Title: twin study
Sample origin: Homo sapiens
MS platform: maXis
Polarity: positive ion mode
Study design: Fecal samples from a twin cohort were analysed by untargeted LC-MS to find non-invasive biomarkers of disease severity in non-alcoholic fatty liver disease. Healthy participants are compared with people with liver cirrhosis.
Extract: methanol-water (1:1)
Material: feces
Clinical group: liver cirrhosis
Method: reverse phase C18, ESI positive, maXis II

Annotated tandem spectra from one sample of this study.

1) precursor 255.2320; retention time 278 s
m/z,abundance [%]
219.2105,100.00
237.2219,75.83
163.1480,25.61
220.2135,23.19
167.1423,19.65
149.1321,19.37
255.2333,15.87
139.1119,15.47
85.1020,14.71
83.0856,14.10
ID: Ion formula C16H31O2+; adduct and structure open.
Assigned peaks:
m/z 255.2333 precursor
m/z 237.2219 C16H29O+ loss of H2O
m/z 219.2105 C16H27+ loss of 2 H2O
m/z 167.1423 C11H19O+ loss of C5H12O
m/z 139.1119 C9H15O+
m/z 83.0856 C6H11+

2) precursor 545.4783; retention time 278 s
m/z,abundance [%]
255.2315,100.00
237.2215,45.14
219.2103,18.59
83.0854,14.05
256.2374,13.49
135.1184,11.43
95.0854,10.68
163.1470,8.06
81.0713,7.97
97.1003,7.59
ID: Ion formula C32H65O6+; adduct and structure open.
Assigned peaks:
m/z 255.2315 C16H31O2+
m/z 237.2215 C16H29O+
m/z 219.2103 C16H27+
m/z 163.1470 C12H19+
m/z 97.1003 C7H13+
m/z 95.0854 C7H11+
m/z 83.0854 C6H11+

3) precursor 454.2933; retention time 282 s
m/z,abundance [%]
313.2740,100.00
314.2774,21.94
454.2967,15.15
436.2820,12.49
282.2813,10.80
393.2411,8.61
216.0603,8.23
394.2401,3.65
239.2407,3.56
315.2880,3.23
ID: lysophosphatidylethanolamine; LPE 16:0; C21H44NO7P; [M+H]+.
Assigned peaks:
m/z 436.2820 C21H43NO6P+ loss of H2O
m/z 393.2411 C19H38O6P+ loss of C2H7NO
m/z 313.2740 C19H37O3+

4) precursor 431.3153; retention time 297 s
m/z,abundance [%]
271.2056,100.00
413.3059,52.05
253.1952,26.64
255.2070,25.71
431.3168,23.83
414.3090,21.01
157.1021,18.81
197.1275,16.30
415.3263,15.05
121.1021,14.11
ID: Ion formula C27H43O4+; adduct and structure open.
Assigned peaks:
m/z 431.3168 precursor
m/z 413.3059 C27H41O3+ loss of H2O
m/z 271.2056 C19H27O+
m/z 253.1952 C19H25+

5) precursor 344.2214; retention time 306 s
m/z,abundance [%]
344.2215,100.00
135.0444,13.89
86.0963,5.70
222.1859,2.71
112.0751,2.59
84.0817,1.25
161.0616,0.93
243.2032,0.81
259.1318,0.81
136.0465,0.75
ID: Piperolein B, C21H29NO3, [M+H]+, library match (level 2). SMILES O=C(CCCCCCC=Cc1ccc2c(c1)OCO2)N1CCCCC1 Isomers are not excluded.
Assigned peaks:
m/z 344.2215 precursor
m/z 259.1318 C16H19O3+ (*C(=O)CCCCCCC=Cc1ccc2c(c1)OCO2)
m/z 222.1859 C14H24NO+ (*C=CCCCCCCC(=O)N1CCCCC1)
m/z 135.0444 C8H7O2+
m/z 112.0751 C6H10NO+ (*C(=O)N1CCCCC1)
m/z 86.0963 C5H12N+ (*N1CCCCC1)

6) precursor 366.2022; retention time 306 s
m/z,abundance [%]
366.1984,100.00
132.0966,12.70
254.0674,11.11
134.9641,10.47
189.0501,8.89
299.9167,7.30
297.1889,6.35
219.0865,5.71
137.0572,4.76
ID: No confident match or formula.

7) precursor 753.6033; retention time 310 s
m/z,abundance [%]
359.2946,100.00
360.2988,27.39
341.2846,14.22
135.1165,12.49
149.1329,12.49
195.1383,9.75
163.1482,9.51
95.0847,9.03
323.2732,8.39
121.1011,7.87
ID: Ion formula C48H81O6+; adduct and structure open. Likely class: Steroids and steroid derivatives.
Assigned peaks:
m/z 359.2946 C24H39O2+
m/z 341.2846 C24H37O+
m/z 323.2732 C24H35+
m/z 195.1383 C12H19O2+
m/z 163.1482 C12H19+
m/z 149.1329 C11H17+
m/z 135.1165 C10H15+
m/z 121.1011 C9H13+
m/z 95.0847 C7H11+

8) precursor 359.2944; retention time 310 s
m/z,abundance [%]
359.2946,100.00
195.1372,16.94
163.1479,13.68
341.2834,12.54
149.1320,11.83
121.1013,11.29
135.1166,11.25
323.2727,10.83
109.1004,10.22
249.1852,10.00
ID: Ion formula C24H39O2+; adduct and structure open. Possibly formed in the source.
Assigned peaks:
m/z 359.2946 precursor
m/z 341.2834 C24H37O+ loss of H2O
m/z 323.2727 C24H35+ loss of 2 H2O
m/z 249.1852 C16H25O2+
m/z 195.1372 C12H19O2+
m/z 163.1479 C12H19+
m/z 149.1320 C11H17+
m/z 135.1166 C10H15+
m/z 121.1013 C9H13+
m/z 109.1004 C8H13+

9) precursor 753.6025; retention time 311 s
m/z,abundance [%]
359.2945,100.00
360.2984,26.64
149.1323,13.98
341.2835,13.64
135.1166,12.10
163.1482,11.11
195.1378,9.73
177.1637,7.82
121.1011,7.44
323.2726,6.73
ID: Ion formula C48H81O6+; adduct and structure open. Likely class: Steroids and steroid derivatives.
Assigned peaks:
m/z 359.2945 C24H39O2+
m/z 341.2835 C24H37O+
m/z 323.2726 C24H35+
m/z 195.1378 C12H19O2+
m/z 177.1637 C13H21+
m/z 163.1482 C12H19+
m/z 149.1323 C11H17+
m/z 135.1166 C10H15+
m/z 121.1011 C9H13+

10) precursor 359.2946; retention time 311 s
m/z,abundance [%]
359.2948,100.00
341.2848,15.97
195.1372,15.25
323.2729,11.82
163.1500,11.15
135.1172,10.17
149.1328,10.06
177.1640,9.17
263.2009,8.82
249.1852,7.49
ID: Ion formula C24H39O2+; adduct and structure open. Possibly formed in the source.
Assigned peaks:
m/z 359.2948 precursor
m/z 341.2848 C24H37O+ loss of H2O
m/z 323.2729 C24H35+ loss of 2 H2O
m/z 263.2009 C17H27O2+ loss of C7H12
m/z 249.1852 C16H25O2+
m/z 195.1372 C12H19O2+
m/z 177.1640 C13H21+
m/z 149.1328 C11H17+
m/z 135.1172 C10H15+

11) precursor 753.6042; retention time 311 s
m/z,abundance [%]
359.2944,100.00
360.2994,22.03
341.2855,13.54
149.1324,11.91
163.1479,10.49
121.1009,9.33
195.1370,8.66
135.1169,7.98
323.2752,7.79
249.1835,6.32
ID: Ion formula C48H81O6+; adduct and structure open. Likely class: Steroids and steroid derivatives.
Assigned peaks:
m/z 359.2944 C24H39O2+
m/z 249.1835 C16H25O2+
m/z 195.1370 C12H19O2+
m/z 163.1479 C12H19+
m/z 149.1324 C11H17+
m/z 135.1169 C10H15+
m/z 121.1009 C9H13+

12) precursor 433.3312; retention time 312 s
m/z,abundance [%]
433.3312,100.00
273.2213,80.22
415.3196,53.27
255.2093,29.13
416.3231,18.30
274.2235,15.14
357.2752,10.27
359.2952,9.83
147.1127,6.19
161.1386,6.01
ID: Ion C27H45O4+, likely [M+H]+ of C27H44O4; structure open.
Assigned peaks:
m/z 433.3312 precursor
m/z 415.3196 C27H43O3+ loss of H2O
m/z 359.2952 C24H39O2+ loss of C3H6O2
m/z 357.2752 C24H37O2+ loss of C3H8O2
m/z 273.2213 C19H29O+
m/z 255.2093 C19H27+

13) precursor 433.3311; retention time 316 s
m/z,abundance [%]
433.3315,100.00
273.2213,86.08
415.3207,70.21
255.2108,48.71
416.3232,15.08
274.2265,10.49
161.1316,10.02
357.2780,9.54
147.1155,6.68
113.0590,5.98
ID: Ion formula C27H45O4+; adduct and structure open.
Assigned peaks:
m/z 433.3315 precursor
m/z 415.3207 C27H43O3+ loss of H2O
m/z 357.2780 C24H37O2+ loss of C3H8O2
m/z 273.2213 C19H29O+
m/z 255.2108 C19H27+
m/z 161.1316 C12H17+
m/z 147.1155 C11H15+
m/z 113.0590 C6H9O2+

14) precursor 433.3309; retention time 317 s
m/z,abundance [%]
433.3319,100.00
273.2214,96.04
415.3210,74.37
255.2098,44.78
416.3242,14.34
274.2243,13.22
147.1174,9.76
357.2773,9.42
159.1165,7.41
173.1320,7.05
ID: Ion formula C27H45O4+; adduct and structure open.
Assigned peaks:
m/z 433.3319 precursor
m/z 415.3210 C27H43O3+ loss of H2O
m/z 357.2773 C24H37O2+ loss of C3H8O2
m/z 273.2214 C19H29O+
m/z 255.2098 C19H27+
m/z 173.1320 C13H17+
m/z 159.1165 C12H15+

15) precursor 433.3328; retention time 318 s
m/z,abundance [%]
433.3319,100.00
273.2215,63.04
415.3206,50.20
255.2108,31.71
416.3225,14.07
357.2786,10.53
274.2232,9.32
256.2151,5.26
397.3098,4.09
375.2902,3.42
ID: Ion C27H45O4+, likely [M+H]+ of C27H44O4; structure open.
Assigned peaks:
m/z 433.3319 precursor
m/z 415.3206 C27H43O3+ loss of H2O
m/z 397.3098 C27H41O2+ loss of 2 H2O
m/z 375.2902 C24H39O3+ loss of C3H6O
m/z 357.2786 C24H37O2+ loss of C3H8O2
m/z 273.2215 C19H29O+
m/z 255.2108 C19H27+

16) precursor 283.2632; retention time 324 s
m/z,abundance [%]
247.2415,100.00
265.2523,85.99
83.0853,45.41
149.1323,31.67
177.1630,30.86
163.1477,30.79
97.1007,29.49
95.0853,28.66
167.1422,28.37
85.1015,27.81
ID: Ion formula C18H35O2+; adduct and structure open.
Assigned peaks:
m/z 265.2523 C18H33O+ loss of H2O
m/z 247.2415 C18H31+ loss of 2 H2O
m/z 167.1422 C11H19O+
m/z 149.1323 C11H17+
m/z 97.1007 C7H13+
m/z 95.0853 C7H11+
m/z 85.1015 C6H13+
m/z 83.0853 C6H11+

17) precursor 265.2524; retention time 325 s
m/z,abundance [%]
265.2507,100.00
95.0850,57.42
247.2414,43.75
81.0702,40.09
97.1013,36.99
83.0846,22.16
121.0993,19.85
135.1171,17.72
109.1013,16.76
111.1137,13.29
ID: Ion formula C18H33O+; adduct and structure open.
Assigned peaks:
m/z 265.2507 precursor
m/z 247.2414 C18H31+ loss of H2O
m/z 135.1171 C10H15+
m/z 109.1013 C8H13+
m/z 97.1013 C7H13+
m/z 95.0850 C7H11+
m/z 83.0846 C6H11+
m/z 81.0702 C6H9+

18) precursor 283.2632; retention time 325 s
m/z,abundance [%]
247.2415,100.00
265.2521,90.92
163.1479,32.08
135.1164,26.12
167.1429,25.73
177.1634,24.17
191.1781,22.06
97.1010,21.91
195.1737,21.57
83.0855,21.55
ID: Ion formula C18H35O2+; adduct and structure open.
Assigned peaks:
m/z 265.2521 C18H33O+ loss of H2O
m/z 247.2415 C18H31+ loss of 2 H2O
m/z 195.1737 C13H23O+ loss of C5H12O
m/z 167.1429 C11H19O+
m/z 135.1164 C10H15+
m/z 97.1010 C7H13+
m/z 83.0855 C6H11+

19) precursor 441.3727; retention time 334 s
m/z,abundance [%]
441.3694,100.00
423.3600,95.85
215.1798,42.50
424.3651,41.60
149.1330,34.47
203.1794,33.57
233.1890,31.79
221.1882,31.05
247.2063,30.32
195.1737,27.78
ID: Ion formula C30H49O2+; adduct and structure open.
Assigned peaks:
m/z 441.3694 precursor
m/z 423.3600 C30H47O+ loss of H2O
m/z 247.2063 C17H27O+
m/z 233.1890 C16H25O+
m/z 221.1882 C15H25O+
m/z 215.1798 C16H23+
m/z 203.1794 C15H23+
m/z 195.1737 C13H23O+
m/z 149.1330 C11H17+

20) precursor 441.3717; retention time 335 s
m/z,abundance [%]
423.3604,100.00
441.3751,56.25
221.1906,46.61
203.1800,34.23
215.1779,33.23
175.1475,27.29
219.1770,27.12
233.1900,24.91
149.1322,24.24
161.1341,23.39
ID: Unknown.

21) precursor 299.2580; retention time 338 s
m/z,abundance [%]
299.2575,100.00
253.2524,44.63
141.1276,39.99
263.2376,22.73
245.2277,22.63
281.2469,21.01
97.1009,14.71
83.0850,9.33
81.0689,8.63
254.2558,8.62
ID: Ion formula C18H35O3+; adduct and structure open.
Assigned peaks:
m/z 299.2575 precursor
m/z 281.2469 C18H33O2+ loss of H2O
m/z 263.2376 C18H31O+ loss of 2 H2O
m/z 253.2524 C17H33O+ loss of CH2O2
m/z 141.1276 C9H17O+
m/z 97.1009 C7H13+
m/z 83.0850 C6H11+
m/z 81.0689 C6H9+

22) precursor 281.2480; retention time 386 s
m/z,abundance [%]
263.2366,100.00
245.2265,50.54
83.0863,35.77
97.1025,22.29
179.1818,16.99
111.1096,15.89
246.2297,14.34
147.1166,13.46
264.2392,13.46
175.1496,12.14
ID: Ion formula C18H33O2+; adduct and structure open.
Assigned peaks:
m/z 263.2366 C18H31O+ loss of H2O
m/z 245.2265 C18H29+ loss of 2 H2O
m/z 147.1166 C11H15+
m/z 83.0863 C6H11+

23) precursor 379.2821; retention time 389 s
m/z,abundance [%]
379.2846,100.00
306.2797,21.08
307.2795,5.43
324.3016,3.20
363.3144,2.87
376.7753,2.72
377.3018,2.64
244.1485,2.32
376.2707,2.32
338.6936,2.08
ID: Unknown.

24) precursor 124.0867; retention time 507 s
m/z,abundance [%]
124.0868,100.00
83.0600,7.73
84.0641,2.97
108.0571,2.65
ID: Ion formula C6H10N3+; adduct and structure open.
Assigned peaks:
m/z 124.0868 precursor
m/z 83.0600 C4H7N2+ loss of C2H3N

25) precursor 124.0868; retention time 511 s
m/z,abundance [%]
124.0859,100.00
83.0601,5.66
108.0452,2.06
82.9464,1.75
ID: Ion formula C6H10N3+; adduct and structure open.
Assigned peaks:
m/z 124.0859 precursor
m/z 83.0601 C4H7N2+ loss of C2H3N

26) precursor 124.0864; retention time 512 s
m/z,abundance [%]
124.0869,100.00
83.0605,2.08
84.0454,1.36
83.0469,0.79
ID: Ion formula C6H10N3+; adduct and structure open.
Assigned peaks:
m/z 124.0869 precursor
m/z 83.0605 C4H7N2+ loss of C2H3N

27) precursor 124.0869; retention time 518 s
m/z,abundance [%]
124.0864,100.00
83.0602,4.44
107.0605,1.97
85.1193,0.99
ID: Ion formula C6H10N3+; adduct and structure open.
Assigned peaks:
m/z 124.0864 precursor
m/z 107.0605 C6H7N2+ loss of NH3
m/z 83.0602 C4H7N2+ loss of C2H3N

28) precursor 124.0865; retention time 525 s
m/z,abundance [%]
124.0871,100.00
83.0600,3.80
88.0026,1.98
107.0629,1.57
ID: Ion formula C6H10N3+; adduct and structure open.
Assigned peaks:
m/z 124.0871 precursor
m/z 83.0600 C4H7N2+ loss of C2H3N
